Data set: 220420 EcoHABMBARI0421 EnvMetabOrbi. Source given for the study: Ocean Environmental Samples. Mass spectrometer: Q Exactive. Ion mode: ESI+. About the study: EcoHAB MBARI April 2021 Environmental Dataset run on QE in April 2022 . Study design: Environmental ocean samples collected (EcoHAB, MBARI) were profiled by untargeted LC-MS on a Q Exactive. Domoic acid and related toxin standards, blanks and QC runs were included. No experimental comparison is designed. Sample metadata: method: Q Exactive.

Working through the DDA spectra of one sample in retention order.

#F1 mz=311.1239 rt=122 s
++++ (over 70%): m/z 311.1237 [precursor] 293.1132 [C14H17N2O5+ (H2O lost)]
++ (10 to 30%): m/z 294.0980 [C14H16NO6+ (NH3 lost)] 293.1488 276.0857 275.1023 [C14H15N2O4+ (2 H2O lost)] 266.1017 [C13H16NO5+ (CH3NO lost)] 265.1186 [C13H17N2O4+ (CH2O2 lost)] 265.0717 [C13H13O6+ (CH6N2 lost)] 248.0918 [C13H14NO4+ (CH5NO2 lost)] 247.1109 181.0857 [C10H13O3+] 139.0756 [C8H11O2+] 107.0856 [C8H11+]
Annotation?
C14H19N2O6+; most likely C14H18N2O6 as [M+H]+. No structure assigned.
Chance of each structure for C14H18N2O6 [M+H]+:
NC(=O)CCC(NC(Cc1ccc(O)cc1)C(=O)O)C(=O)O 0.27
O=C(O)CCCCN=CC=C1C=C(C(=O)O)NC(C(=O)O)C1 0.19
CC12C(=O)N(C(CC(N)=O)C(=O)O)C(=O)C1(C)C1CCC2O1 0.04
other 0.50

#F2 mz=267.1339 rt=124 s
++++ (over 70%): m/z 267.1347 [precursor]
++ (10 to 30%): m/z 250.1064 249.1244 [C13H17N2O3+ (H2O lost)] 249.0887
+ (up to 10%): m/z 235.1075 [C12H15N2O3+ (CH4O lost)] 231.1129 [C13H15N2O2+ (2 H2O lost)] 223.1085 [C11H15N2O3+ (C2H4O lost)] 222.1126 [C12H16NO3+ (CH3NO lost)] 221.1296 [C12H17N2O2+ (CH2O2 lost)] 206.1173 [C12H16NO2+ (CH3NO2 lost)] 166.0864 [C9H12NO2+] 138.0913 [C8H12NO+] 120.0808 [C8H10N+] 109.0650 [C7H9O+]
What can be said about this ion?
Composition C13H19N2O4+; not identified further.

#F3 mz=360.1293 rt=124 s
++++ (over 70%): m/z 325.0922 [C15H17O8+ (H2O + NH3 lost)]
+++ (30 to 70%): m/z 343.0991 325.1290 307.1180 307.0814 [C15H15O7+ (2 H2O + NH3 lost)] 297.0977 [C14H17O7+ (CH5NO2 lost)] 279.0861 [C14H15O6+ (CH7NO3 lost)] 261.0760 [C14H13O5+ (CH9NO4 lost)] 233.0811 [C13H13O4+] 213.1601 185.1647 86.0965
++ (10 to 30%): m/z 289.1076 289.0708 [C15H13O6+ (H9NO3 lost)]
What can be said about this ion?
Composition C15H22NO9+; not identified further.

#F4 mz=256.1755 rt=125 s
++++ (over 70%): m/z 239.1492 [C10H23O6+ (NH3 lost)] 89.0598 [C4H9O2+ (piece *CCOCCO)]
+++ (30 to 70%): m/z 133.0860 [C6H13O3+ (piece *CCOCCOCCO)]
+ (up to 10%): m/z 238.1447 238.1077 238.0710 211.1083 196.1329 195.1231 [C8H19O5+ (piece *OCCOCCOCCOCCO)] 177.1123 [C8H17O4+ (piece *CCOCCOCCOCCO)] 151.0965 [C6H15O4+ (piece *OCCOCCOCCO)] 107.0704 87.0441
What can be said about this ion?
[M+NH4]+ of C10H22O6: pentaethylene glycol, OCCOCCOCCOCCOCCO.
Chance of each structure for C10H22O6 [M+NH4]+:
pentaethylene glycol, OCCOCCOCCOCCOCCO 0.91
other 0.09

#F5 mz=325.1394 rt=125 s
++++ (over 70%): m/z 325.1401 [precursor]
+++ (30 to 70%): m/z 307.1290 [C15H19N2O5+ (H2O lost)]
++ (10 to 30%): m/z 308.1145 307.0915 289.1180 [C15H17N2O4+ (2 H2O lost)] 280.1174 [C14H18NO5+ (CH3NO lost)] 279.1342 [C14H19N2O4+ (CH2O2 lost)]
+ (up to 10%): m/z 293.1135 [C14H17N2O5+ (CH4O lost)] 290.1036 265.1186 [C13H17N2O4+ (C2H4O2 lost)] 263.1041 262.1079 [C14H16NO4+ (CH5NO2 lost)] 261.1233 [C14H17N2O3+ (CH2O2 + H2O lost)] 247.1073 [C13H15N2O3+ (C2H6O3 lost)]
Best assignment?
Composition C15H21N2O6+; not identified further.

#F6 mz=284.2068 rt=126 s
++++ (over 70%): m/z 239.1498 [C10H23O6+ (C2H7N lost)]
+++ (30 to 70%): m/z 133.0861 [C6H13O3+] 89.0599 [C4H9O2+]
++ (10 to 30%): m/z 267.1334 266.1009
+ (up to 10%): m/z 266.1750 266.1406 249.1136 248.0923 238.1070 222.1127 220.0971 177.1130 103.0390 [C4H7O3+]
Best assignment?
C12H30NO6+; most likely C12H26O6 as [M+NH4]+. No structure assigned.
Chance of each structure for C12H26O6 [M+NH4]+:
3,6,9,12,15-Pentaoxaheptadecan-1-ol, CCOCCOCCOCCOCCOCCO 0.41
other 0.59

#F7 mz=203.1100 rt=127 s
++++ (over 70%): m/z 123.0805 [C8H11O+ (C2H8OS lost)] 81.0701 [C6H9+]
+++ (30 to 70%): m/z 95.0856 [C7H11+]
++ (10 to 30%): m/z 141.0911 [C8H13O2+ (C2H6S lost)] 79.0545 [C6H7+]
+ (up to 10%): m/z 125.0598 111.0442 105.0702 99.0806 [C6H11O+] 97.0649 95.0493 93.0698 85.0285 83.0494
Which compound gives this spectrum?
Composition C10H19O2S+; not identified further.

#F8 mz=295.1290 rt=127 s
++++ (over 70%): m/z 295.1295 [precursor]
+++ (30 to 70%): m/z 277.1185 [C14H17N2O4+ (H2O lost)]
++ (10 to 30%): m/z 249.1241 [C13H17N2O3+ (CH2O2 lost)]
+ (up to 10%): m/z 278.1010 277.0824 263.1027 [C13H15N2O4+ (CH4O lost)] 260.0915 [C14H14NO4+ (H2O + NH3 lost)] 259.1089 [C14H15N2O3+ (2 H2O lost)] 250.1093 233.1288 [C13H17N2O2+ (CH2O3 lost)] 232.0970 [C13H14NO3+ (CH5NO2 lost)] 231.1156 138.0913 [C8H12NO+] 123.0805 [C8H11O+]
Identity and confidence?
Composition C14H19N2O5+; not identified further.
